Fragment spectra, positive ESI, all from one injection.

{"spectrumId": "F1", "z": "1+", "precMz": 339.2896, "peaks": [[339.2892, 100, "C21H39O3+ (precursor)"], [322.3189, 21], [304.3082, 12], [121.1012, 11, "C9H13+"], [109.1014, 13, "C8H13+"], [97.1012, 21, "C7H13+"], [95.0856, 23, "C7H11+"], [83.0855, 19, "C6H11+"], [81.0698, 7, "C6H9+"], [69.0700, 15, "C5H9+"]]}
Annotation: [M+H-H2O]+ of MG 18:1, C21H40O4. (p = 0.93).

{"spectrumId": "F2", "z": "1+", "precMz": 839.7012, "peaks": [[184.0735, 100, "C5H15NO4P+"], [86.0964, 3]]}
Annotation: [M+H]+ of SM 44:3;O2, C49H95N2O6P. (p = 0.91).

{"spectrumId": "F3", "z": "1+", "precMz": 804.5894, "peaks": [[804.5878, 28, "C45H84NNaO7P+ (precursor)"], [761.5469, 100, "C43H79NaO7P+"], [750.3988, 16], [663.5726, 16, "C41H78NO3P+•"], [380.1149, 12], [345.1888, 12], [184.0733, 46], [173.1962, 11], [164.0082, 59, "C2H8NNaO4P+"], [83.0568, 13]]}
Annotation: The ion is C45H84NNaO7P+. Likely class: Glycerophospholipids. This ion alone may not settle the call. (p = 0.96).

{"spectrumId": "F4", "z": "1+", "precMz": 774.6032, "peaks": [[747.2462, 4], [633.5820, 100, "C41H77O4+"], [581.0582, 4], [346.1278, 3], [265.2519, 3], [219.9699, 3], [184.0735, 29, "C5H15NO4P+"], [158.8839, 3], [116.0397, 3], [59.0494, 5, "C3H7O+"]]}
Annotation: The ion is C43H85NO8P+. (p = 0.95).

{"spectrumId": "F5", "z": "1+", "precMz": 590.5884, "peaks": [[590.5851, 9, "C39H76NO2+ (precursor)"], [537.6660, 7], [268.2645, 13, "C17H34NO+"], [264.2684, 26, "C18H34N+"], [254.2453, 7], [250.2530, 100, "C17H32N+"], [238.2525, 7, "C16H32N+"], [236.2370, 73, "C16H30N+"], [97.1012, 5, "C7H13+"], [76.9646, 6]]}
Annotation: The ion is C39H76NO2+. (p = 1.00).

{"spectrumId": "F6", "z": "1+", "precMz": 808.6233, "peaks": [[448.3547, 56, "C24H51NO4P+"], [361.2743, 100, "C23H37O3+"], [259.0228, 13], [203.1795, 16, "C15H23+"], [164.9299, 15], [142.9480, 22], [119.9846, 11, "C2H3NO3P+"], [87.8719, 12], [62.9055, 11]]}
Annotation: The ion is C47H87NO7P+. (p = 0.92).

{"spectrumId": "F7", "z": "1+", "precMz": 956.7418, "peaks": [[848.4924, 7], [676.0936, 8], [671.7765, 7], [632.6318, 13, "C42H82NO2+"], [614.6196, 14], [553.2601, 7], [410.3604, 7], [264.2688, 100, "C18H34N+"], [252.2682, 12, "C17H34N+"], [220.8939, 6]]}
Annotation: The ion is C54H102NO12+. Likely class: Sphingolipids. (p = 0.94).

{"spectrumId": "F8", "z": "1+", "precMz": 810.6833, "peaks": [[810.6741, 7, "C48H92NO8+ (precursor)"], [688.0039, 6], [648.6177, 6], [630.6211, 36, "C42H80NO2+"], [264.2688, 100, "C18H34N+"]]}
Annotation: The ion is C48H92NO8+. (p = 0.99).

{"spectrumId": "F9", "z": "1+", "precMz": 632.6351, "peaks": [[632.6370, 83, "C42H82NO2+ (precursor)"], [614.6259, 100, "C42H80NO+"], [496.6607, 8], [392.3884, 41, "C26H50NO+"], [313.8333, 7], [292.9187, 7], [264.2682, 7, "C18H34N+"]]}
Annotation: The ion is C42H82NO2+. (p = 0.98).

{"spectrumId": "F10", "z": "1+", "precMz": 640.5905, "peaks": [[605.5544, 93], [341.3051, 100, "C21H41O3+"], [339.2893, 85, "C21H39O3+"], [264.3083, 11], [83.0856, 9, "C6H11+"], [59.0493, 13, "C3H7O+"]]}
Annotation: Fragments are those of a diacylglycerol. Mass fits DG 18:0_18:1, C39H74O5, as [M+NH4]+. Double-bond positions are not determined.

{"spectrumId": "F11", "z": "1+", "precMz": 654.6401, "peaks": [[636.6275, 100, "C41H82NO3+"], [568.0325, 12], [463.2558, 11], [300.2896, 14, "C18H38NO2+"], [268.2646, 14, "C17H34NO+"], [229.0639, 9], [126.1521, 9], [78.9235, 8], [60.0448, 8, "C2H6NO+"]]}
Annotation: C41H84NO4+; most likely C41H83NO4 as [M+H]+. No structure assigned. Likely class: Sphingolipids. (p = 0.94).

{"spectrumId": "F12", "z": "1+", "precMz": 786.6381, "peaks": [[448.3559, 35, "C24H51NO4P+"], [339.2894, 100, "C21H39O3+"], [184.0736, 47, "C5H15NO4P+"], [74.0501, 6], [73.0429, 7], [57.9322, 6]]}
Annotation: C45H89NO7P+; most likely C45H88NO7P as [M+H]+. No structure assigned. (p = 0.99).

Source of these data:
Species: Homo sapiens
Acquired on: Thermo Q Exactive Orbitrap
Study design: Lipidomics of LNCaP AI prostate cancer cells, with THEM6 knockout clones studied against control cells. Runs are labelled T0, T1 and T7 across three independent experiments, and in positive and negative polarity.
Run details: material: LNCaP AI cells; strain: LNCaP AI; method: positive polarity, reversed-phase C18; extract: butanol-methanol (1:1); chromatography: Reversed phase; Acquity CSH C18 (100 x 2.1mm, 1.7um)
Study: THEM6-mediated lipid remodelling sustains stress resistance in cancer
